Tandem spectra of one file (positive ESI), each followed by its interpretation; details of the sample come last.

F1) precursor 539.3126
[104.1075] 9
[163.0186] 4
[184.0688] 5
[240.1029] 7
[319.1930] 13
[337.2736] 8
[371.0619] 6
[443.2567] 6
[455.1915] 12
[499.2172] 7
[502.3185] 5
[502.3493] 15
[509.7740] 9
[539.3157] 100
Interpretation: Unknown. Retention 80 s.

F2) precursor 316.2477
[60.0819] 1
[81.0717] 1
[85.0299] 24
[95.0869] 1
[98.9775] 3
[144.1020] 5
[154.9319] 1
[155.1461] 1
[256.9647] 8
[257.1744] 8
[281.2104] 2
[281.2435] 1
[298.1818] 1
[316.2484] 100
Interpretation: CAR 10:0, C17H33NO4, [M+H]+; acylcarnitine by its class-specific fragments. The spectrum gives chain length, not branching or attachment site. Retention 32 s.
Peak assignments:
  316.2484: C17H34NO4+ precursor
  281.2104: C17H29O3+ (loss of H2O + NH3)
  257.1744: C14H25O4+ (loss of C3H9N)
  144.1020: C7H14NO2+
  60.0819: C3H10N+

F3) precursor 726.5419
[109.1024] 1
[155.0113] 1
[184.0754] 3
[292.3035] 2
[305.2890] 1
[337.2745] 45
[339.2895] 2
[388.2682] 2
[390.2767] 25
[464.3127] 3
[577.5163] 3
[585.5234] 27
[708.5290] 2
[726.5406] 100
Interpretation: Ion formula C41H77NO7P+; adduct and structure open. Estimated probability 0.99. Retention 409 s.
Peak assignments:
  726.5406: C41H77NO7P+ precursor
  585.5234: C39H69O3+
  464.3127: C23H47NO6P+
  390.2767: C20H41NO4P+
  337.2745: C21H37O3+
  184.0754: C12H10NO+

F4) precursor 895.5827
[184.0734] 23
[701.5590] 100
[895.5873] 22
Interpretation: No confident match or formula. Retention 318 s.

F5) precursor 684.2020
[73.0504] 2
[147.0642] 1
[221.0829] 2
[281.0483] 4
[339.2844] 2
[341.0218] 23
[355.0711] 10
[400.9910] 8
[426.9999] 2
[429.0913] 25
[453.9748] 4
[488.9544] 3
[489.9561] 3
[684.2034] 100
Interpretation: Unknown. Retention 485 s.

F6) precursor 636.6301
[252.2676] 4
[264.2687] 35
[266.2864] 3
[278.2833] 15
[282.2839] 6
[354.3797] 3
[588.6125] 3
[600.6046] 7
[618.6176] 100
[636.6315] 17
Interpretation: Ion C41H82NO3+, likely [M+H]+ of C41H81NO3; structure open. Estimated probability 0.99. Retention 517 s.
Peak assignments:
  636.6315: C41H82NO3+ precursor
  618.6176: C41H80NO2+ (loss of H2O)
  278.2833: C19H36N+
  264.2687: C18H34N+

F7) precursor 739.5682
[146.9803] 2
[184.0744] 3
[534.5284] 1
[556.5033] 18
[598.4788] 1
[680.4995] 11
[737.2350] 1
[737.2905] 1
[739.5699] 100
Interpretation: Ion C40H81N2NaO6P+, likely [M+Na]+ of C40H81N2O6P; structure open. Estimated probability 0.95. Retention 341 s.
Peak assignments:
  739.5699: C40H81N2NaO6P+ precursor
  680.4995: C37H72NNaO6P+ (loss of C3H9N)

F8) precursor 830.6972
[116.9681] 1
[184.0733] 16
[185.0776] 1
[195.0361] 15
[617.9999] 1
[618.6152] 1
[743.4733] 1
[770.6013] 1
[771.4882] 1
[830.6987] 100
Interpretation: ether phosphatidylcholine; PC O-40:1; C48H96NO7P; [M+H]+. Retention 519 s.
Peak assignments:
  830.6987: C48H97NO7P+ precursor
  184.0733: C5H15NO4P+

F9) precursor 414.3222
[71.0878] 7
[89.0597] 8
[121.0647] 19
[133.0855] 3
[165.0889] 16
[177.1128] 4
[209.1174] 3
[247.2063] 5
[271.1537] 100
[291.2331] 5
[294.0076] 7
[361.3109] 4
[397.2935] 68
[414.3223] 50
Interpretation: Ion C23H44NO5+, likely [M+NH4]+ of C23H40O5; structure open. Estimated probability 0.94. Retention 95 s.
Peak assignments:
  414.3223: C23H44NO5+ precursor
  397.2935: C23H41O5+ (loss of NH3)
  271.1537: C14H23O5+
  121.0647: C8H9O+
Chance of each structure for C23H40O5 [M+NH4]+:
  CCCCCCC(C)(C)c1ccc(OCCOCCOCCOCCO)cc1, p=30%
  none of these, p=70%

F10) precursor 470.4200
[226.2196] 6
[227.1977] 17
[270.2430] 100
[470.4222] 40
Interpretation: Ion formula C28H56NO4+; adduct and structure open. Estimated probability 0.99. Retention 281 s.
Peak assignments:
  470.4222: C28H56NO4+ precursor
  270.2430: C16H32NO2+
Chance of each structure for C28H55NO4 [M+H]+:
  2-[dodecanoyl(2-hydroxyethyl)amino]ethyl dodecanoate, CCCCCCCCCCCC(=O)OCCN(CCO)C(=O)CCCCCCCCCCC, p=12%
  none of these, p=88%

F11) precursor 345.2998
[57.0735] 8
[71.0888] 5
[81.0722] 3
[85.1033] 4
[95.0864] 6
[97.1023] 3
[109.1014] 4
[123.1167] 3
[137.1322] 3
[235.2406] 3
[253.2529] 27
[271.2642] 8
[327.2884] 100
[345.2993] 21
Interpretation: Ion formula C20H41O4+; adduct and structure open. Likely class: Glycerolipids. Estimated probability 1.00. Retention 188 s.
Peak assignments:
  345.2993: C20H41O4+ precursor
  327.2884: C20H39O3+ (loss of H2O)
  271.2642: C17H35O2+ (loss of C3H6O2)
  253.2529: C17H33O+ (loss of C3H8O3)
  95.0864: C7H11+

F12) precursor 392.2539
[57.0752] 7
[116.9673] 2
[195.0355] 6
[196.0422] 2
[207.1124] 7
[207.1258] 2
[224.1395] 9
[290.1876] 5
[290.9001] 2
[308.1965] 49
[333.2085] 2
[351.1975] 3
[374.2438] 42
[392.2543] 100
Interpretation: Ion C21H34N3O4+, likely [M+H]+ of C21H33N3O4; structure open. Likely class: Benzene and substituted derivatives. Estimated probability 0.95. Retention 48 s.
Peak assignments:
  392.2543: C21H34N3O4+ precursor
  374.2438: C21H32N3O3+ (loss of H2O)
  308.1965: C16H26N3O3+ (loss of C5H8O)
  290.1876: C16H24N3O2+
  224.1395: C11H18N3O2+
  207.1124: C11H15N2O2+
Chance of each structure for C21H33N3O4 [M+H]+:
  CC(C)(C)C(=O)Nc1cc(NC(=O)C(C)(C)C)c(O)c(NC(=O)C(C)(C)C)c1 (in silico), p=4%
  CC(C)CC(=O)Nc1cc(NC(=O)CC(C)C)c(O)c(NC(=O)CC(C)C)c1 (in silico), p=4%
  CCCCC(=O)Nc1cc(NC(=O)CCCC)c(O)c(NC(=O)CCCC)c1 (in silico), p=3%
  none of these, p=89%

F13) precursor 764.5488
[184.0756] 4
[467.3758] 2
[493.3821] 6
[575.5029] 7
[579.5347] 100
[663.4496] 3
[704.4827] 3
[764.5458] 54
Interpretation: Ion formula C40H79NO10P+; adduct and structure open. Likely class: Glycerophospholipids. Estimated probability 1.00. Retention 480 s.
Peak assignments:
  764.5458: C40H79NO10P+ precursor
  579.5347: C37H71O4+
  575.5029: C37H67O4+
  184.0756: C12H10NO+

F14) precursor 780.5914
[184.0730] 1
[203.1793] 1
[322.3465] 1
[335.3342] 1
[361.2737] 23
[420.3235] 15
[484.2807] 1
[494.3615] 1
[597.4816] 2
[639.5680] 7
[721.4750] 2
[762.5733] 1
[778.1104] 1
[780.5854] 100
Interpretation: Level 3: C45H82NO7P | [M+H]+ | PE O-40:5 or isomer. Only the total of carbons and double bonds is known. Retention 470 s.
Peak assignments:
  780.5854: C45H83NO7P+ precursor
  494.3615: C25H53NO6P+
  484.2807: C25H43NO6P+
  420.3235: C22H47NO4P+
  361.2737: C23H37O3+
  322.3465: C22H44N+
  203.1793: C15H23+
  184.0730: C5H15NO4P+

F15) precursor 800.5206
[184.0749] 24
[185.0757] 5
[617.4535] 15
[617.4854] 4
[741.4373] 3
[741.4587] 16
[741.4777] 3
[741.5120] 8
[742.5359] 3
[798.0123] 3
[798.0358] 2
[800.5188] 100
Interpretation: [M+H]+ of PC 38:9, C46H74NO8P (rule-based lipid annotation). Retention 327 s.
Peak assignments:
  800.5188: C46H75NO8P+ precursor
  741.5120: C44H72NO6P+•
  741.4777: C43H68NO7P+•
  184.0749: C5H15NO4P+

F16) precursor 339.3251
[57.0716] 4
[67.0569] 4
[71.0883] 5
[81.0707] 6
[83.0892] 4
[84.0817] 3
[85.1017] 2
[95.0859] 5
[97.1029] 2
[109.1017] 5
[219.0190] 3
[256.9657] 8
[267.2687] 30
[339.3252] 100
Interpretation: Ion formula C22H43O2+; adduct and structure open. Likely class: Fatty Acyls. Estimated probability 0.97. Retention 294 s.
Peak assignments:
  339.3252: C22H43O2+ precursor
  267.2687: C18H35O+ (loss of C4H8O)
  109.1017: C8H13+
  95.0859: C7H11+
  85.1017: C6H13+
  81.0707: C6H9+

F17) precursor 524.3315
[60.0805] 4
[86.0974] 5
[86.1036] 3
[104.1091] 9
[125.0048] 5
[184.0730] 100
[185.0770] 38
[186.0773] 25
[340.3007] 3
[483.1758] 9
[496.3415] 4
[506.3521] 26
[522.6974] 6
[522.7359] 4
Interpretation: Ion C25H51NO8P+, likely [M+H]+ of C25H50NO8P; structure open. Likely class: Glycerophospholipids. Estimated probability 0.95. Retention 101 s.
Peak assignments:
  184.0730: C5H15NO4P+
  86.0974: C5H12N+

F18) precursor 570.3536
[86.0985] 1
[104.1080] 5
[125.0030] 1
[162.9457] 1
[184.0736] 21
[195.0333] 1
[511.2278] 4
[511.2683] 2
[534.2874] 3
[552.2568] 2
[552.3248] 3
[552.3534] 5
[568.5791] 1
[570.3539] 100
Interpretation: lysophosphatidylcholine; LPC 22:5; C30H52NO7P; [M+H]+. Retention 92 s.
Peak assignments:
  570.3539: C30H53NO7P+ precursor
  552.3248: C30H49O7P+•
  184.0736: C5H15NO4P+
  104.1080: C5H14NO+

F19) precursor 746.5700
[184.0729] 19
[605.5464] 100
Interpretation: Ion formula C41H81NO8P+; adduct and structure open. Likely class: Glycerophospholipids. Estimated probability 0.99. Retention 445 s.
Peak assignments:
  184.0729: C5H15NO4P+

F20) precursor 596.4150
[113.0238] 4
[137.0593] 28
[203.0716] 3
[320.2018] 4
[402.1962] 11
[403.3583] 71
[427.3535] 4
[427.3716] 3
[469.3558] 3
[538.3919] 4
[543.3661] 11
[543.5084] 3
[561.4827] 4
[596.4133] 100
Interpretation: Ion C33H58NO8+, likely [M+NH4]+ of C33H54O8; structure open. Estimated probability 0.92. Retention 168 s.
Peak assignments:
  596.4133: C33H58NO8+ precursor
  543.3661: C33H51O6+ (loss of 2 H2O + NH3)
  403.3583: C27H47O2+
  320.2018: C22H26NO+
  203.0716: C12H11O3+
  137.0593: C8H9O2+
  113.0238: C5H5O3+

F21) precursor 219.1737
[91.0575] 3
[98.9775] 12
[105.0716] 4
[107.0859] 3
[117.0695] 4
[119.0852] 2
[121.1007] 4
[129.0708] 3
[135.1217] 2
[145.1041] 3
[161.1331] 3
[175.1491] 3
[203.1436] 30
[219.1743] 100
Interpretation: Ion formula C15H23O+; adduct and structure open. Estimated probability 1.00. Retention 196 s.
Peak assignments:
  219.1743: C15H23O+ precursor
  203.1436: C14H19O+ (loss of CH4)
  175.1491: C13H19+ (loss of C2H4O)
  161.1331: C12H17+ (loss of C3H6O)
  121.1007: C9H13+ (loss of C6H10O)
  119.0852: C9H11+
  117.0695: C9H9+
  107.0859: C8H11+
Chance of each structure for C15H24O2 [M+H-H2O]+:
  3,5-Di-tert-butyl-4-hydroxybenzyl alcohol, CC(C)(C)c1cc(CO)cc(C(C)(C)C)c1O, p=30%
  none of these, p=70%

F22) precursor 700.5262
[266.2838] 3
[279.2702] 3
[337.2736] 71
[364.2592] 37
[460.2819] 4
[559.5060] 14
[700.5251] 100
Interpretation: Ion formula C39H75NO7P+; adduct and structure open. Likely class: Glycerophospholipids. Estimated probability 1.00. Retention 401 s.
Peak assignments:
  700.5251: C39H75NO7P+ precursor
  460.2819: C23H43NO6P+
  337.2736: C21H37O3+
  279.2702: C19H35O+
  266.2838: C18H36N+

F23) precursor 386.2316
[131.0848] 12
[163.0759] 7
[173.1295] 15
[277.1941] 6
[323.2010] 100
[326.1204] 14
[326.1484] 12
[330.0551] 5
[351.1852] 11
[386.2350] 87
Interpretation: Ion C23H32NO4+, likely [M+NH4]+ of C23H28O4; structure open. Estimated probability 0.93. Retention 28 s.
Peak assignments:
  386.2350: C23H32NO4+ precursor
  323.2010: C22H27O2+ (loss of CH5NO2)
  277.1941: C21H25+
  163.0759: C10H11O2+
Chance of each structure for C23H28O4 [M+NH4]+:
  CC(C(=O)O)c1ccc(CCCCCc2ccc(C(C)C(=O)O)cc2)cc1, p=53%
  2-[4-[7-[4-(carboxymethyl)phenyl]heptyl]phenyl]acetic acid, O=C(O)Cc1ccc(CCCCCCCc2ccc(CC(=O)O)cc2)cc1, p=9%
  CC(C(=O)O)c1ccc(CC(C)(C)Cc2ccc(C(C)C(=O)O)cc2)cc1, p=5%
  none of these, p=33%

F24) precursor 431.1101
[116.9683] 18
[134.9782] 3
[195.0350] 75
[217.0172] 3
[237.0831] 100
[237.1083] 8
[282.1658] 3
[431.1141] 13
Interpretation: Unknown. Retention 141 s.

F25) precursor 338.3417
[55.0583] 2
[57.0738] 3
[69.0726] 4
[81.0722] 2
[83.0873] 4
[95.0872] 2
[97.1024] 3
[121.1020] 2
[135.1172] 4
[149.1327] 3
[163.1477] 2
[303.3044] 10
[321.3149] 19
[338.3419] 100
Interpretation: Ion formula C22H44NO+; adduct and structure open. Likely class: Fatty Acyls. Estimated probability 1.00. Retention 269 s.
Peak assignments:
  338.3419: C22H44NO+ precursor
  321.3149: C22H41O+ (loss of NH3)
  303.3044: C22H39+ (loss of H2O + NH3)
  163.1477: C12H19+
  149.1327: C11H17+
  135.1172: C10H15+
  121.1020: C9H13+
  97.1024: C7H13+

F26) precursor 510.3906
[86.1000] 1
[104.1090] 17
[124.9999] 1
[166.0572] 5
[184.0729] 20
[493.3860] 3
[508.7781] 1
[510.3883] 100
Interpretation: C26H56NO6P, seen as [M+H]+: LPC O-18:0. The spectrum gives chain length, not branching or attachment site. Class: ether lysophosphatidylcholine. Retention 171 s.
Peak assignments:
  510.3883: C26H57NO6P+ precursor
  184.0729: C5H15NO4P+
  124.9999: C2H6O4P+

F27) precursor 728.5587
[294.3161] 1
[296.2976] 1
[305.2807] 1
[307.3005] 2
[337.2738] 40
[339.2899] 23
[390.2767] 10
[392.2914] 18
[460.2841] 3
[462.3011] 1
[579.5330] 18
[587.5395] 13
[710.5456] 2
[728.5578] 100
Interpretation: [M+H]+ of PE O-36:3, C41H78NO7P. Estimated probability 0.95. Retention 434 s.
Peak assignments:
  728.5578: C41H79NO7P+ precursor
  587.5395: C39H71O3+
  579.5330: C37H71O4+
  460.2841: C23H43NO6P+
  392.2914: C20H43NO4P+
  390.2767: C20H41NO4P+
  339.2899: C21H39O3+
  337.2738: C21H37O3+
  307.3005: C21H39O+

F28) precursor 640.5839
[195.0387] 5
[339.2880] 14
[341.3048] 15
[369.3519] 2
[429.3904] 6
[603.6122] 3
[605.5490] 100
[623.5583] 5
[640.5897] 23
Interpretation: Ion C39H78NO5+, likely [M+NH4]+ of C39H74O5; structure open. Likely class: Glycerolipids. Estimated probability 0.98. Retention 510 s.
Peak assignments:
  640.5897: C39H78NO5+ precursor
  605.5490: C39H73O4+ (loss of H2O + NH3)
  341.3048: C21H41O3+

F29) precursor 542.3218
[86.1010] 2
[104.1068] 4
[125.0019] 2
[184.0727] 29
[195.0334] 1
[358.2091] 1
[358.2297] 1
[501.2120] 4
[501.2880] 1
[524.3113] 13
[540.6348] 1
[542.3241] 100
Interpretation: LPC 20:5, C28H48NO7P, [M+H]+; lysophosphatidylcholine by its class-specific fragments. Double-bond position and branching are not determined. Retention 64 s.
Peak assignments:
  542.3241: C28H49NO7P+ precursor
  184.0727: C5H15NO4P+
  104.1068: C5H14NO+

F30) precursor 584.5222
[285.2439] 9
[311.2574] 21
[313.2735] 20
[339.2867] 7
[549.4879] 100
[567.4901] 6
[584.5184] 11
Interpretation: Fragments are those of a diacylglycerol. Mass fits DG 32:1, C35H66O5, as [M+NH4]+. Retention 449 s.
Peak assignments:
  549.4879: C35H65O4+ (loss of H2O + NH3)
  313.2735: C19H37O3+
  311.2574: C19H35O3+
  285.2439: C17H33O3+

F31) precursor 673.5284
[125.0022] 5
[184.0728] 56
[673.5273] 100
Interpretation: Ion C37H74N2O6P+, likely [M+H]+ of C37H73N2O6P; structure open. Likely class: Sphingolipids. Estimated probability 1.00. Retention 277 s.
Peak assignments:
  673.5273: C37H74N2O6P+ precursor
  184.0728: C5H15NO4P+

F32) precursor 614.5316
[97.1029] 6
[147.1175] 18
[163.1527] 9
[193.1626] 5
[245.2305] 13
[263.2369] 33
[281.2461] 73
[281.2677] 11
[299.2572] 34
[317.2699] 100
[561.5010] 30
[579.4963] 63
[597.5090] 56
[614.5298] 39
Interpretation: Ion formula C36H72NO6+; adduct and structure open. Estimated probability 0.95. Retention 179 s.
Peak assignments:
  614.5298: C36H72NO6+ precursor
  597.5090: C36H69O6+ (loss of NH3)
  579.4963: C36H67O5+ (loss of H2O + NH3)
  317.2699: C18H37O4+
  299.2572: C18H35O3+
  263.2369: C18H31O+
  147.1175: C11H15+

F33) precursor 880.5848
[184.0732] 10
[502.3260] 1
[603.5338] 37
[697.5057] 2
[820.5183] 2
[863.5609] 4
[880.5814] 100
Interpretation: Precursor ion composition C45H87NO13P+; no structure assigned. Retention 357 s.
Peak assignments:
  603.5338: C39H71O4+
  184.0732: C5H15NO4P+

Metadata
Organism: Homo sapiens
Material: plasma
Method: QTOF positive mode
Dataset: Metabolomics Workbench ST000661 - GNPS - CHOICE clinical weight loss study
Repository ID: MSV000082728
